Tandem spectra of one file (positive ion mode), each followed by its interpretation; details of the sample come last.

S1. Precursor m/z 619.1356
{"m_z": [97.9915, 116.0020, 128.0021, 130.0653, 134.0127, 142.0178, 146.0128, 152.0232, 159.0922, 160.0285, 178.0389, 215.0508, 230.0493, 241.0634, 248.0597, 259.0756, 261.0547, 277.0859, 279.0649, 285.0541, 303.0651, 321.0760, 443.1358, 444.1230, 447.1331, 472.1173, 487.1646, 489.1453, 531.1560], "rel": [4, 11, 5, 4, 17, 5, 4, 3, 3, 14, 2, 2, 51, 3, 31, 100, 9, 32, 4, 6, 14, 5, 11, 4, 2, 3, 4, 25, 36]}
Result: Unassigned. Observed at 932 s.

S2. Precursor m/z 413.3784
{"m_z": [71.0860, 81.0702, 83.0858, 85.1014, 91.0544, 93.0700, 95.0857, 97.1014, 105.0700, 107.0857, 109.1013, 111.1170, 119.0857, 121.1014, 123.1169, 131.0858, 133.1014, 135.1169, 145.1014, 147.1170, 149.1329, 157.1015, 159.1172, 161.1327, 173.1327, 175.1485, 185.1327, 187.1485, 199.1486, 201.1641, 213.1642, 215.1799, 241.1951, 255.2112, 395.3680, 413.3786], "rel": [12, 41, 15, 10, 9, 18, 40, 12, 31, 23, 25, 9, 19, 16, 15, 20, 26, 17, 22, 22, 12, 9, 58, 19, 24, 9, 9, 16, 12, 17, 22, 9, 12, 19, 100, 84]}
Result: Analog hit: 7alpha-Hydroxycholesterol | CC(C)CCCC(C)C1CCC2C3C(O)C=C4CC(O)CCC4(C)C3CCC12C | [M+H-H2O]+ | delta +28.0313 | +C2H4. That gives C29H49O+. Observed at 806 s.
Assigned peaks: m/z 413.3786 precursor | m/z 395.3680 C29H47+ (loss of H2O) | m/z 255.2112 C19H27+ | m/z 241.1951 C18H25+ | m/z 215.1799 C16H23+ | m/z 213.1642 C16H21+ | m/z 201.1641 C15H21+ | m/z 199.1486 C15H19+ | m/z 187.1485 C14H19+ | m/z 185.1327 C14H17+ | m/z 175.1485 C13H19+ | m/z 173.1327 C13H17+ | m/z 161.1327 C12H17+ | m/z 159.1172 C12H15+ | m/z 157.1015 C12H13+ | m/z 149.1329 C11H17+ | m/z 147.1170 C11H15+ | m/z 145.1014 C11H13+ | m/z 135.1169 C10H15+ | m/z 133.1014 C10H13+ | m/z 131.0858 C10H11+ | m/z 123.1169 C9H15+ | m/z 121.1014 C9H13+ | m/z 119.0857 C9H11+ | m/z 111.1170 C8H15+ | m/z 109.1013 C8H13+ | m/z 107.0857 C8H11+ | m/z 105.0700 C8H9+ | m/z 97.1014 C7H13+ | m/z 95.0857 C7H11+ | m/z 93.0700 C7H9+ | m/z 91.0544 C7H7+ | m/z 85.1014 C6H13+ | m/z 83.0858 C6H11+ | m/z 81.0702 C6H9+ | m/z 71.0860 C5H11+

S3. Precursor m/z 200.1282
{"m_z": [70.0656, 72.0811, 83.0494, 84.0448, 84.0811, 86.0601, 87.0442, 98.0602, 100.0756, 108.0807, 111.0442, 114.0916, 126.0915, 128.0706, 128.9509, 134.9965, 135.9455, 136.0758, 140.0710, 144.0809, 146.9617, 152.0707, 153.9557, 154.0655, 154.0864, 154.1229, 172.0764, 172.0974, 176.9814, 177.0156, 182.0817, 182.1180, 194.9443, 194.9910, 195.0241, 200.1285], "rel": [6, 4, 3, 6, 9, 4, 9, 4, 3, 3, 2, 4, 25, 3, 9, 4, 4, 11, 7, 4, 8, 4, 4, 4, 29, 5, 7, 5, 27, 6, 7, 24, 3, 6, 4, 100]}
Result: The ion is C10H18NO3+. (p = 1.00). Observed at 952 s.
Assigned peaks: m/z 200.1285 precursor | m/z 182.1180 C10H16NO2+ (loss of H2O) | m/z 172.0974 C8H14NO3+ (loss of C2H4) | m/z 154.1229 C9H16NO+ (loss of CH2O2) | m/z 154.0864 C8H12NO2+ (loss of C2H6O) | m/z 152.0707 C8H10NO2+ (loss of C2H8O) | m/z 140.0710 C7H10NO2+ (loss of C3H8O) | m/z 136.0758 C8H10NO+ (loss of C2H8O2) | m/z 128.0706 C6H10NO2+ (loss of C4H8O) | m/z 126.0915 C7H12NO+ (loss of C3H6O2) | m/z 114.0916 C6H12NO+ (loss of C4H6O2) | m/z 111.0442 C6H7O2+ (loss of C4H11NO) | m/z 108.0807 C7H10N+ (loss of C3H8O3) | m/z 100.0756 C5H10NO+ | m/z 98.0602 C5H8NO+ | m/z 87.0442 C4H7O2+ | m/z 86.0601 C4H8NO+ | m/z 84.0811 C5H10N+ | m/z 84.0448 C4H6NO+ | m/z 83.0494 C5H7O+ | m/z 72.0811 C4H10N+ | m/z 70.0656 C4H8N+

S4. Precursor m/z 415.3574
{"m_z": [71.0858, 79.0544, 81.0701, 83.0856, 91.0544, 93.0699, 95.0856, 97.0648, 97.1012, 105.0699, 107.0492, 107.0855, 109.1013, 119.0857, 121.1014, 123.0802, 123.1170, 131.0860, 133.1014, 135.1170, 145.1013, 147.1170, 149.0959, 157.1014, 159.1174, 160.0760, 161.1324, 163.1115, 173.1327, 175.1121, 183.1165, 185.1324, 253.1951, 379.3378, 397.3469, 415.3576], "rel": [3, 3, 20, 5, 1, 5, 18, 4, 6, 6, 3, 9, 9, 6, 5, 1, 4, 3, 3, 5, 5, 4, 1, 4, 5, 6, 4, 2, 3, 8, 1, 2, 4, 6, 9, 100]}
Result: Likely formula C28H46O2 ([M+H]+, ion C28H47O2+). (p = 0.92). Observed at 837 s.
Assigned peaks: m/z 415.3576 precursor | m/z 397.3469 C28H45O+ (loss of H2O) | m/z 379.3378 C28H43+ (loss of 2 H2O) | m/z 185.1324 C14H17+ | m/z 183.1165 C14H15+ | m/z 175.1121 C12H15O+ | m/z 173.1327 C13H17+ | m/z 163.1115 C11H15O+ | m/z 161.1324 C12H17+ | m/z 159.1174 C12H15+ | m/z 157.1014 C12H13+ | m/z 149.0959 C10H13O+ | m/z 147.1170 C11H15+ | m/z 145.1013 C11H13+ | m/z 135.1170 C10H15+ | m/z 133.1014 C10H13+ | m/z 131.0860 C10H11+ | m/z 123.1170 C9H15+ | m/z 123.0802 C8H11O+ | m/z 121.1014 C9H13+ | m/z 119.0857 C9H11+ | m/z 109.1013 C8H13+ | m/z 107.0855 C8H11+ | m/z 107.0492 C7H7O+ | m/z 105.0699 C8H9+ | m/z 97.1012 C7H13+ | m/z 97.0648 C6H9O+ | m/z 95.0856 C7H11+ | m/z 93.0699 C7H9+ | m/z 91.0544 C7H7+ | m/z 83.0856 C6H11+ | m/z 81.0701 C6H9+ | m/z 79.0544 C6H7+ | m/z 71.0858 C5H11+
Possible structures for C28H46O2 [M+H]+ (probability): CC(C)C(C)CCC(C)C1CCC2C3CC(=O)C4=CC(O)CCC4(C)C3CCC12C, p=0.06 | CCC(CCCC1CCC2C3C(=O)C=C4CC(O)CCC4(C)C3CCC12C)C(C)C, p=0.05 | something else, p=0.89

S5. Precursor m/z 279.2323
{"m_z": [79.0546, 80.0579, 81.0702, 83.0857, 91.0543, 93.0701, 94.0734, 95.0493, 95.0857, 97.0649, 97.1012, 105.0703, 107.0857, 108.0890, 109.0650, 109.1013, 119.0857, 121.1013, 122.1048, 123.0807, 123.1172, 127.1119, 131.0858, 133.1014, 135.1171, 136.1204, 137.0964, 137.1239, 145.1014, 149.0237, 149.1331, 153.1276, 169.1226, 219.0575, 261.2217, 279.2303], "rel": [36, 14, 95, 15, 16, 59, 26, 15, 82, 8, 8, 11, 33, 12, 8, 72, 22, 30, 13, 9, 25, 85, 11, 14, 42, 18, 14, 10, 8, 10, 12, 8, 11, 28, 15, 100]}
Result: C18H30O2, [M+H]+: FA 18:3 or an isomer (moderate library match). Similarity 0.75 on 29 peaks. Observed at 709 s.
Assigned peaks: m/z 279.2303 precursor | m/z 261.2217 C18H29O+ (loss of H2O) | m/z 149.1331 C11H17+ | m/z 145.1014 C11H13+ | m/z 137.0964 C9H13O+ | m/z 135.1171 C10H15+ | m/z 133.1014 C10H13+ | m/z 131.0858 C10H11+ | m/z 123.1172 C9H15+ | m/z 123.0807 C8H11O+ | m/z 121.1013 C9H13+ | m/z 119.0857 C9H11+ | m/z 109.1013 C8H13+ | m/z 107.0857 C8H11+ | m/z 105.0703 C8H9+ | m/z 97.1012 C7H13+ | m/z 97.0649 C6H9O+ | m/z 95.0857 C7H11+ | m/z 93.0701 C7H9+ | m/z 91.0543 C7H7+ | m/z 83.0857 C6H11+ | m/z 81.0702 C6H9+ | m/z 79.0546 C6H7+

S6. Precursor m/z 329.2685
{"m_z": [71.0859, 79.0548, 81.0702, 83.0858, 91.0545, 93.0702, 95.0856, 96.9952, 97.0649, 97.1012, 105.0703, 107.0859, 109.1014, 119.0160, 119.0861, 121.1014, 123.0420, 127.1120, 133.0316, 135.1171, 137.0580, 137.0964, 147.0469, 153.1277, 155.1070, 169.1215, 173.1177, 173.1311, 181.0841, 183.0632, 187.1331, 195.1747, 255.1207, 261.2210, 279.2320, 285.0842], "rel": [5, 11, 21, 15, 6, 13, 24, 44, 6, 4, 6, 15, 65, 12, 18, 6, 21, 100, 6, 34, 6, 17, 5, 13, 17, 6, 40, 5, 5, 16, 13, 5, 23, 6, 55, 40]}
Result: Likely formula C19H36O4 ([M+H]+, ion C19H37O4+). (p = 0.93). Observed at 767 s.
Assigned peaks: m/z 279.2320 C18H31O2+ (loss of CH6O2) | m/z 261.2210 C18H29O+ (loss of CH8O3) | m/z 195.1747 C13H23O+ | m/z 187.1331 C10H19O3+ | m/z 173.1177 C9H17O3+ | m/z 155.1070 C9H15O2+ | m/z 153.1277 C10H17O+ | m/z 137.0964 C9H13O+ | m/z 135.1171 C10H15+ | m/z 127.1120 C8H15O+ | m/z 121.1014 C9H13+ | m/z 119.0861 C9H11+ | m/z 109.1014 C8H13+ | m/z 107.0859 C8H11+ | m/z 105.0703 C8H9+ | m/z 97.1012 C7H13+ | m/z 97.0649 C6H9O+ | m/z 95.0856 C7H11+ | m/z 93.0702 C7H9+ | m/z 91.0545 C7H7+ | m/z 83.0858 C6H11+ | m/z 81.0702 C6H9+ | m/z 79.0548 C6H7+ | m/z 71.0859 C5H11+

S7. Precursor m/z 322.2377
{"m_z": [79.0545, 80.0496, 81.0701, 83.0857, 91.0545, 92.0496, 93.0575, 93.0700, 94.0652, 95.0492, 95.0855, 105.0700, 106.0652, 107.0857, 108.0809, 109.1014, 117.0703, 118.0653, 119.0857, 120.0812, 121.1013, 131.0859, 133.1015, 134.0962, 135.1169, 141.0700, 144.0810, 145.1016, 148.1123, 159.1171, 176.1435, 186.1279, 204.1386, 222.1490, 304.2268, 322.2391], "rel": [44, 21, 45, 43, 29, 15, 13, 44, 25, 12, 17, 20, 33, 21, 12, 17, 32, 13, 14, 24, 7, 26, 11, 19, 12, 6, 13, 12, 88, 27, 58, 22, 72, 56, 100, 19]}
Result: Likely formula C19H31NO3 ([M+H]+, ion C19H32NO3+). (p = 0.78). Observed at 780 s.
Assigned peaks: m/z 322.2391 precursor | m/z 304.2268 C19H30NO2+ (loss of H2O) | m/z 222.1490 C13H20NO2+ | m/z 204.1386 C13H18NO+ | m/z 176.1435 C12H18N+ | m/z 159.1171 C12H15+ | m/z 148.1123 C10H14N+ | m/z 145.1016 C11H13+ | m/z 144.0810 C10H10N+ | m/z 141.0700 C11H9+ | m/z 135.1169 C10H15+ | m/z 134.0962 C9H12N+ | m/z 133.1015 C10H13+ | m/z 131.0859 C10H11+ | m/z 121.1013 C9H13+ | m/z 120.0812 C8H10N+ | m/z 119.0857 C9H11+ | m/z 118.0653 C8H8N+ | m/z 117.0703 C9H9+ | m/z 109.1014 C8H13+ | m/z 108.0809 C7H10N+ | m/z 107.0857 C8H11+ | m/z 106.0652 C7H8N+ | m/z 105.0700 C8H9+ | m/z 95.0855 C7H11+ | m/z 95.0492 C6H7O+ | m/z 94.0652 C6H8N+ | m/z 93.0700 C7H9+ | m/z 93.0575 C6H7N+• | m/z 92.0496 C6H6N+ | m/z 91.0545 C7H7+ | m/z 83.0857 C6H11+ | m/z 81.0701 C6H9+ | m/z 80.0496 C5H6N+ | m/z 79.0545 C6H7+

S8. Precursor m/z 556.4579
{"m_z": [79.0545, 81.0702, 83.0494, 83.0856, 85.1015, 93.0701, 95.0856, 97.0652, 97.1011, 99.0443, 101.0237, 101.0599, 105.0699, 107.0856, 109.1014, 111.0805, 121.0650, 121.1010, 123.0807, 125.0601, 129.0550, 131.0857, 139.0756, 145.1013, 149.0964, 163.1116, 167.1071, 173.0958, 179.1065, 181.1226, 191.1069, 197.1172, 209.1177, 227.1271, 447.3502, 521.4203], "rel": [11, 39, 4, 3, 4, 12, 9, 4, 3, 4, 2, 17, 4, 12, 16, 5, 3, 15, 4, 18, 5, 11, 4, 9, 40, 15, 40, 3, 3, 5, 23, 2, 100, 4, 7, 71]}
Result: Likely formula C32H58O6 ([M+NH4]+, ion C32H62NO6+). (p = 0.74). Observed at 853 s.
Assigned peaks: m/z 521.4203 C32H57O5+ (loss of H2O + NH3) | m/z 227.1271 C12H19O4+ | m/z 209.1177 C12H17O3+ | m/z 191.1069 C12H15O2+ | m/z 181.1226 C11H17O2+ | m/z 167.1071 C10H15O2+ | m/z 163.1116 C11H15O+ | m/z 149.0964 C10H13O+ | m/z 145.1013 C11H13+ | m/z 131.0857 C10H11+ | m/z 129.0550 C6H9O3+ | m/z 125.0601 C7H9O2+ | m/z 123.0807 C8H11O+ | m/z 121.1010 C9H13+ | m/z 111.0805 C7H11O+ | m/z 109.1014 C8H13+ | m/z 107.0856 C8H11+ | m/z 105.0699 C8H9+ | m/z 101.0599 C5H9O2+ | m/z 97.0652 C6H9O+ | m/z 95.0856 C7H11+ | m/z 93.0701 C7H9+ | m/z 81.0702 C6H9+ | m/z 79.0545 C6H7+

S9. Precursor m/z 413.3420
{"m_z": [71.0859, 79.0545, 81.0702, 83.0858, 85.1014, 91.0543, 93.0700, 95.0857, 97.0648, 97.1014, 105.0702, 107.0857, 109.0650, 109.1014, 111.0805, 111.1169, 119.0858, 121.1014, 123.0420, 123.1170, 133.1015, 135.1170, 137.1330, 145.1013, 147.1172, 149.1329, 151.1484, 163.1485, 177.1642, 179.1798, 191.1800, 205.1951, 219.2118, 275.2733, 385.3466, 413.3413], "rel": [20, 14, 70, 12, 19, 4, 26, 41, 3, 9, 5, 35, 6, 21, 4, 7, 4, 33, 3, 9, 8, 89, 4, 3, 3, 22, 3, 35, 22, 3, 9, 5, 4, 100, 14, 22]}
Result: The ion is C28H45O2+. (p = 0.96). Observed at 774 s.
Assigned peaks: m/z 413.3413 precursor | m/z 385.3466 C27H45O+ (loss of CO) | m/z 275.2733 C20H35+ | m/z 205.1951 C15H25+ | m/z 191.1800 C14H23+ | m/z 177.1642 C13H21+ | m/z 163.1485 C12H19+ | m/z 149.1329 C11H17+ | m/z 137.1330 C10H17+ | m/z 135.1170 C10H15+ | m/z 133.1015 C10H13+ | m/z 123.1170 C9H15+ | m/z 121.1014 C9H13+ | m/z 111.1169 C8H15+ | m/z 111.0805 C7H11O+ | m/z 109.1014 C8H13+ | m/z 109.0650 C7H9O+ | m/z 107.0857 C8H11+ | m/z 105.0702 C8H9+ | m/z 97.1014 C7H13+ | m/z 95.0857 C7H11+ | m/z 93.0700 C7H9+ | m/z 91.0543 C7H7+ | m/z 85.1014 C6H13+ | m/z 83.0858 C6H11+ | m/z 81.0702 C6H9+ | m/z 79.0545 C6H7+ | m/z 71.0859 C5H11+

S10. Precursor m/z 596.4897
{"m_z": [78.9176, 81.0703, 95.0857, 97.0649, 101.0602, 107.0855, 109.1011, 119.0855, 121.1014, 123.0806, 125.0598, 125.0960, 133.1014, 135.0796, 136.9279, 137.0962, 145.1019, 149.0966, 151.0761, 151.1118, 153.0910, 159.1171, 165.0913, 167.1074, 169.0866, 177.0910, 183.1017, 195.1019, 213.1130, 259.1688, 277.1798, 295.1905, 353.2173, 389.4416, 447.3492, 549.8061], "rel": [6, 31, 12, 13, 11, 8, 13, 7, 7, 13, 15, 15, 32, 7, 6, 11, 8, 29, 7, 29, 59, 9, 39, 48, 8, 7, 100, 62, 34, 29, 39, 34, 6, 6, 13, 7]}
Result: Likely formula C35H62O6 ([M+NH4]+, ion C35H66NO6+). (p = 0.92). Observed at 861 s.
Assigned peaks: m/z 295.1905 C17H27O4+ | m/z 277.1798 C17H25O3+ | m/z 259.1688 C17H23O2+ | m/z 213.1130 C11H17O4+ | m/z 195.1019 C11H15O3+ | m/z 183.1017 C10H15O3+ | m/z 177.0910 C11H13O2+ | m/z 169.0866 C9H13O3+ | m/z 167.1074 C10H15O2+ | m/z 165.0913 C10H13O2+ | m/z 159.1171 C12H15+ | m/z 153.0910 C9H13O2+ | m/z 151.1118 C10H15O+ | m/z 151.0761 C9H11O2+ | m/z 149.0966 C10H13O+ | m/z 145.1019 C11H13+ | m/z 137.0962 C9H13O+ | m/z 133.1014 C10H13+ | m/z 125.0960 C8H13O+ | m/z 125.0598 C7H9O2+ | m/z 123.0806 C8H11O+ | m/z 121.1014 C9H13+ | m/z 119.0855 C9H11+ | m/z 109.1011 C8H13+ | m/z 107.0855 C8H11+ | m/z 101.0602 C5H9O2+ | m/z 97.0649 C6H9O+ | m/z 95.0857 C7H11+ | m/z 81.0703 C6H9+

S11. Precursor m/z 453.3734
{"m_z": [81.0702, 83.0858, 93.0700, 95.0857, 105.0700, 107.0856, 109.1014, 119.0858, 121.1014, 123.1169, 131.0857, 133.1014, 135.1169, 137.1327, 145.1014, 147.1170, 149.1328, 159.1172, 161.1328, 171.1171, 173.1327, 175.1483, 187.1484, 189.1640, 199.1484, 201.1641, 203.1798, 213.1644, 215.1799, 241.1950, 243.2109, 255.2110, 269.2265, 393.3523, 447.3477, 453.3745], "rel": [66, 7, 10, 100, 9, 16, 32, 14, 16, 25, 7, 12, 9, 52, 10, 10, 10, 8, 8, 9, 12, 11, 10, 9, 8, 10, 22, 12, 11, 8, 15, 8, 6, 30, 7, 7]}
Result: The ion is C31H49O2+. (p = 1.00). Observed at 840 s.
Assigned peaks: m/z 453.3745 precursor | m/z 393.3523 C29H45+ (loss of C2H4O2) | m/z 269.2265 C20H29+ | m/z 255.2110 C19H27+ | m/z 243.2109 C18H27+ | m/z 241.1950 C18H25+ | m/z 215.1799 C16H23+ | m/z 213.1644 C16H21+ | m/z 203.1798 C15H23+ | m/z 201.1641 C15H21+ | m/z 199.1484 C15H19+ | m/z 189.1640 C14H21+ | m/z 187.1484 C14H19+ | m/z 175.1483 C13H19+ | m/z 173.1327 C13H17+ | m/z 171.1171 C13H15+ | m/z 161.1328 C12H17+ | m/z 159.1172 C12H15+ | m/z 149.1328 C11H17+ | m/z 147.1170 C11H15+ | m/z 145.1014 C11H13+ | m/z 137.1327 C10H17+ | m/z 135.1169 C10H15+ | m/z 133.1014 C10H13+ | m/z 131.0857 C10H11+ | m/z 123.1169 C9H15+ | m/z 121.1014 C9H13+ | m/z 119.0858 C9H11+ | m/z 109.1014 C8H13+ | m/z 107.0856 C8H11+ | m/z 105.0700 C8H9+ | m/z 95.0857 C7H11+ | m/z 93.0700 C7H9+ | m/z 83.0858 C6H11+ | m/z 81.0702 C6H9+

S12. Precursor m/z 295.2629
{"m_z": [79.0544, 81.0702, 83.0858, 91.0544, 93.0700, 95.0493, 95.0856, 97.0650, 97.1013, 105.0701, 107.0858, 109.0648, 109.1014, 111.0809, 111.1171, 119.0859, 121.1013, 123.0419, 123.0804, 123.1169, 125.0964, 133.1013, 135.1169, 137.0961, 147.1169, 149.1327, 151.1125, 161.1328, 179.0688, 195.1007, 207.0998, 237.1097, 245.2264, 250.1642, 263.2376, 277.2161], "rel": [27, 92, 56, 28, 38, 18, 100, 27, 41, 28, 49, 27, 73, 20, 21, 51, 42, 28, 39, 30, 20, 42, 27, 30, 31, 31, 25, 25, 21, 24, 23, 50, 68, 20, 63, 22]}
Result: The ion is C19H35O2+. (p = 1.00). Observed at 817 s.
Assigned peaks: m/z 263.2376 C18H31O+ (loss of CH4O) | m/z 245.2264 C18H29+ (loss of CH6O2) | m/z 161.1328 C12H17+ | m/z 151.1125 C10H15O+ | m/z 149.1327 C11H17+ | m/z 147.1169 C11H15+ | m/z 137.0961 C9H13O+ | m/z 135.1169 C10H15+ | m/z 133.1013 C10H13+ | m/z 125.0964 C8H13O+ | m/z 123.1169 C9H15+ | m/z 123.0804 C8H11O+ | m/z 121.1013 C9H13+ | m/z 119.0859 C9H11+ | m/z 111.1171 C8H15+ | m/z 111.0809 C7H11O+ | m/z 109.1014 C8H13+ | m/z 109.0648 C7H9O+ | m/z 107.0858 C8H11+ | m/z 105.0701 C8H9+ | m/z 97.1013 C7H13+ | m/z 97.0650 C6H9O+ | m/z 95.0856 C7H11+ | m/z 95.0493 C6H7O+ | m/z 93.0700 C7H9+ | m/z 91.0544 C7H7+ | m/z 83.0858 C6H11+ | m/z 81.0702 C6H9+ | m/z 79.0544 C6H7+

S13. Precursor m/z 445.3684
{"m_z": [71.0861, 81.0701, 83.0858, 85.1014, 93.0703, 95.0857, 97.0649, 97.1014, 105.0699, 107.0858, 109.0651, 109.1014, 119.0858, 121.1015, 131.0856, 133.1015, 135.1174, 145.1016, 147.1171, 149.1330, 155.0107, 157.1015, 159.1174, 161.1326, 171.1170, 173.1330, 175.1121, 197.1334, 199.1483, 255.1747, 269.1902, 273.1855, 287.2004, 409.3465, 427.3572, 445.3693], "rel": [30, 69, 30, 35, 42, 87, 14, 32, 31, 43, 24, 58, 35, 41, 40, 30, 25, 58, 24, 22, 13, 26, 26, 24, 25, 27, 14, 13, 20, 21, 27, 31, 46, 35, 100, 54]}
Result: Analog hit: cholestan-6-oxo-3,5-diol (LMST01010126) | CC(C)CCCC(C)C1CCC2C3CC(=O)C4(O)CC(O)CCC4(C)C3CCC12C | [M+H-H2O]+ | delta +44.0262 | +C2H4O. Ion formula C29H49O3+. The formula is firmer than the structure. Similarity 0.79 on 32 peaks. Observed at 830 s.
Assigned peaks: m/z 445.3693 precursor | m/z 427.3572 C29H47O2+ (loss of H2O) | m/z 409.3465 C29H45O+ (loss of 2 H2O) | m/z 199.1483 C15H19+ | m/z 175.1121 C12H15O+ | m/z 173.1330 C13H17+ | m/z 171.1170 C13H15+ | m/z 161.1326 C12H17+ | m/z 159.1174 C12H15+ | m/z 157.1015 C12H13+ | m/z 149.1330 C11H17+ | m/z 147.1171 C11H15+ | m/z 145.1016 C11H13+ | m/z 135.1174 C10H15+ | m/z 133.1015 C10H13+ | m/z 131.0856 C10H11+ | m/z 121.1015 C9H13+ | m/z 119.0858 C9H11+ | m/z 109.1014 C8H13+ | m/z 107.0858 C8H11+ | m/z 105.0699 C8H9+ | m/z 97.1014 C7H13+ | m/z 95.0857 C7H11+ | m/z 93.0703 C7H9+ | m/z 83.0858 C6H11+ | m/z 81.0701 C6H9+ | m/z 71.0861 C5H11+

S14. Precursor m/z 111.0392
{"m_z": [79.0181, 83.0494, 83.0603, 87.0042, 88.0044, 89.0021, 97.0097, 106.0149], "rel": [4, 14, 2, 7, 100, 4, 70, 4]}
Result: Unknown. Observed at 943 s.

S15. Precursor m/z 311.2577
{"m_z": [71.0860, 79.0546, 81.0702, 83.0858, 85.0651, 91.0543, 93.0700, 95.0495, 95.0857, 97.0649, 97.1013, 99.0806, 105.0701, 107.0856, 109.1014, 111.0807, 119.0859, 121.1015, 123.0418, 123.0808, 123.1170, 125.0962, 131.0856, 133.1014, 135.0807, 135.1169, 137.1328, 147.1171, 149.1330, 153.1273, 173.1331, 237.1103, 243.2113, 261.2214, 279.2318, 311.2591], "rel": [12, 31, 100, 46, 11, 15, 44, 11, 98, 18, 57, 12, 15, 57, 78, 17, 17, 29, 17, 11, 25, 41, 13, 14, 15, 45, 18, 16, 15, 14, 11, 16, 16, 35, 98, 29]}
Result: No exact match. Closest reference: FA 18:2;O ([M+H]+ 297.2424), shifted by +14.0157 (+CH2). That gives C19H34O3 ([M+H]+). Most simply one more CH2 (methylated form or homolog), position undetermined. The link is tentative. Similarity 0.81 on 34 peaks. Observed at 822 s.
Assigned peaks: m/z 311.2591 precursor | m/z 279.2318 C18H31O2+ (loss of CH4O) | m/z 261.2214 C18H29O+ (loss of CH6O2) | m/z 243.2113 C18H27+ (loss of CH8O3) | m/z 153.1273 C10H17O+ | m/z 149.1330 C11H17+ | m/z 147.1171 C11H15+ | m/z 137.1328 C10H17+ | m/z 135.1169 C10H15+ | m/z 135.0807 C9H11O+ | m/z 133.1014 C10H13+ | m/z 131.0856 C10H11+ | m/z 125.0962 C8H13O+ | m/z 123.1170 C9H15+ | m/z 121.1015 C9H13+ | m/z 119.0859 C9H11+ | m/z 111.0807 C7H11O+ | m/z 109.1014 C8H13+ | m/z 107.0856 C8H11+ | m/z 105.0701 C8H9+ | m/z 99.0806 C6H11O+ | m/z 97.1013 C7H13+ | m/z 97.0649 C6H9O+ | m/z 95.0857 C7H11+ | m/z 93.0700 C7H9+ | m/z 91.0543 C7H7+ | m/z 85.0651 C5H9O+ | m/z 83.0858 C6H11+ | m/z 81.0702 C6H9+ | m/z 79.0546 C6H7+ | m/z 71.0860 C5H11+

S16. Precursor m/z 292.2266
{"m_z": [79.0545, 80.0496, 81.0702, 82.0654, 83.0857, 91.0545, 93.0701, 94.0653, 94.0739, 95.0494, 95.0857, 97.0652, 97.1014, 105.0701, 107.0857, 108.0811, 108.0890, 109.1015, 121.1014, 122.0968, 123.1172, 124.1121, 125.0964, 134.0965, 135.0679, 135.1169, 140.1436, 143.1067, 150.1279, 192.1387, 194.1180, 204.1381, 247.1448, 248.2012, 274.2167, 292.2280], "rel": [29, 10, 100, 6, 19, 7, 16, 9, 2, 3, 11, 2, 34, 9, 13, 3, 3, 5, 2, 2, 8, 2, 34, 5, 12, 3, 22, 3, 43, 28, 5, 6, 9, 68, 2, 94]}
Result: Ion formula probably C18H30NO2+. (p = 0.78). Observed at 738 s.
Assigned peaks: m/z 292.2280 precursor | m/z 248.2012 C16H26NO+ (loss of C2H4O) | m/z 204.1381 C13H18NO+ (loss of C5H12O) | m/z 194.1180 C11H16NO2+ (loss of C7H14) | m/z 192.1387 C12H18NO+ | m/z 150.1279 C10H16N+ | m/z 140.1436 C9H18N+ | m/z 135.0679 C8H9NO+• | m/z 134.0965 C9H12N+ | m/z 125.0964 C8H13O+ | m/z 123.1172 C9H15+ | m/z 109.1015 C8H13+ | m/z 107.0857 C8H11+ | m/z 105.0701 C8H9+ | m/z 97.1014 C7H13+ | m/z 95.0857 C7H11+ | m/z 94.0653 C6H8N+ | m/z 93.0701 C7H9+ | m/z 91.0545 C7H7+ | m/z 83.0857 C6H11+ | m/z 82.0654 C5H8N+ | m/z 81.0702 C6H9+ | m/z 80.0496 C5H6N+ | m/z 79.0545 C6H7+

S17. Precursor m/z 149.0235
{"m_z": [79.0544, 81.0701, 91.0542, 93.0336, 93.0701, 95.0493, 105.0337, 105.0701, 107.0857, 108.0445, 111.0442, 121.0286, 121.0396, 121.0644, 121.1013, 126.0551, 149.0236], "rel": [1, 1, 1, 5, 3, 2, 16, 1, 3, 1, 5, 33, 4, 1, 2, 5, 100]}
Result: The ion is C8H5O3+. (p = 1.00). Observed at 757 s.
Assigned peaks: m/z 149.0236 precursor | m/z 121.0286 C7H5O2+ (loss of CO) | m/z 105.0337 C7H5O+ (loss of CO2) | m/z 93.0336 C6H5O+ (loss of C2O2)

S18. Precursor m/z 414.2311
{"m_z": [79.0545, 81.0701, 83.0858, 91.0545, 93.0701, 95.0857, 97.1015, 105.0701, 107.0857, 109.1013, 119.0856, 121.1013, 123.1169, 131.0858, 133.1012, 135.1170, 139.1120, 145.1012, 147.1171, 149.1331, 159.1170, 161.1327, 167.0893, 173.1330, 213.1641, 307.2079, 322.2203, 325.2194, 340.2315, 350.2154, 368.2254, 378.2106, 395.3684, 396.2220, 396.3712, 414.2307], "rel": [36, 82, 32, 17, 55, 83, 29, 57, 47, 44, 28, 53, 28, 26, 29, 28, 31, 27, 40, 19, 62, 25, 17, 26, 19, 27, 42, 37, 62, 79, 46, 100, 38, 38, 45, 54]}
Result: Likely formula C21H35NO5S ([M+H]+, ion C21H36NO5S+). (p = 0.76). Observed at 811 s.
Assigned peaks: m/z 414.2307 precursor | m/z 396.2220 C21H34NO4S+ (loss of H2O) | m/z 378.2106 C21H32NO3S+ (loss of 2 H2O) | m/z 368.2254 C20H34NO3S+ (loss of CH2O2) | m/z 350.2154 C20H32NO2S+ (loss of CH2O2 + H2O) | m/z 340.2315 C19H34NO2S+ (loss of C2H2O3) | m/z 325.2194 C19H33O2S+ (loss of C2H3NO3) | m/z 322.2203 C19H32NOS+ (loss of C2H4O4) | m/z 213.1641 C16H21+ | m/z 173.1330 C13H17+ | m/z 167.0893 C10H15S+ | m/z 161.1327 C12H17+ | m/z 159.1170 C12H15+ | m/z 149.1331 C11H17+ | m/z 147.1171 C11H15+ | m/z 145.1012 C11H13+ | m/z 139.1120 C9H15O+ | m/z 135.1170 C10H15+ | m/z 133.1012 C10H13+ | m/z 131.0858 C10H11+ | m/z 123.1169 C9H15+ | m/z 121.1013 C9H13+ | m/z 119.0856 C9H11+ | m/z 109.1013 C8H13+ | m/z 107.0857 C8H11+ | m/z 105.0701 C8H9+ | m/z 97.1015 C7H13+ | m/z 95.0857 C7H11+ | m/z 93.0701 C7H9+ | m/z 91.0545 C7H7+ | m/z 83.0858 C6H11+ | m/z 81.0701 C6H9+ | m/z 79.0545 C6H7+

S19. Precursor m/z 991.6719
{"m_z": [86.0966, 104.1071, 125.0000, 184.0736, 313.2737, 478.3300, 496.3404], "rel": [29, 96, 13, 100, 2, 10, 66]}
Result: The ion is C48H101N2O14P2+. (p = 0.98). Observed at 770 s.
Assigned peaks: m/z 496.3404 C24H51NO7P+ | m/z 478.3300 C24H49NO6P+ | m/z 184.0736 C5H15NO4P+ | m/z 125.0000 C2H6O4P+ | m/z 104.1071 C5H14NO+ | m/z 86.0966 C5H12N+

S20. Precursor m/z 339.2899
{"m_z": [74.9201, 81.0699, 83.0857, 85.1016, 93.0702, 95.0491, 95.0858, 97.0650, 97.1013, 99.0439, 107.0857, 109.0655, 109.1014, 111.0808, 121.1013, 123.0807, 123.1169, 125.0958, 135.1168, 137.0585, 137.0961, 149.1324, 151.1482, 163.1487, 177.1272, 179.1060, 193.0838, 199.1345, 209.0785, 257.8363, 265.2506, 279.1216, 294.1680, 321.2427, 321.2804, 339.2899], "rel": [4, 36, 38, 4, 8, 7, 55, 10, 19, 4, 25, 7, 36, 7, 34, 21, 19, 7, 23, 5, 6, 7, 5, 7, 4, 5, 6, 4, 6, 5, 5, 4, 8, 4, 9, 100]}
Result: The ion is C21H39O3+. (p = 1.00). Observed at 841 s.
Assigned peaks: m/z 339.2899 precursor | m/z 321.2804 C21H37O2+ (loss of H2O) | m/z 179.1060 C11H15O2+ | m/z 177.1272 C12H17O+ | m/z 163.1487 C12H19+ | m/z 151.1482 C11H19+ | m/z 149.1324 C11H17+ | m/z 137.0961 C9H13O+ | m/z 135.1168 C10H15+ | m/z 125.0958 C8H13O+ | m/z 123.1169 C9H15+ | m/z 123.0807 C8H11O+ | m/z 121.1013 C9H13+ | m/z 111.0808 C7H11O+ | m/z 109.1014 C8H13+ | m/z 109.0655 C7H9O+ | m/z 107.0857 C8H11+ | m/z 99.0439 C5H7O2+ | m/z 97.1013 C7H13+ | m/z 97.0650 C6H9O+ | m/z 95.0858 C7H11+ | m/z 95.0491 C6H7O+ | m/z 93.0702 C7H9+ | m/z 85.1016 C6H13+ | m/z 83.0857 C6H11+ | m/z 81.0699 C6H9+

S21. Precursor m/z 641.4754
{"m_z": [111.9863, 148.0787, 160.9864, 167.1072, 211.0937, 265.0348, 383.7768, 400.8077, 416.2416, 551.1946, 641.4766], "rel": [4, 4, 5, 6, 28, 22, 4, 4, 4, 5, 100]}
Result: Unknown. Observed at 913 s.

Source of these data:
Species: Solanum lycopersicum
Instrument: Q Exactive
Run details: method: Scherzo column, positive ESI, Q Exactive; material: Locular Tissue; extract: methanol-water (1:1)
Data set: Tomato Endophyte Positive Mode
Accession: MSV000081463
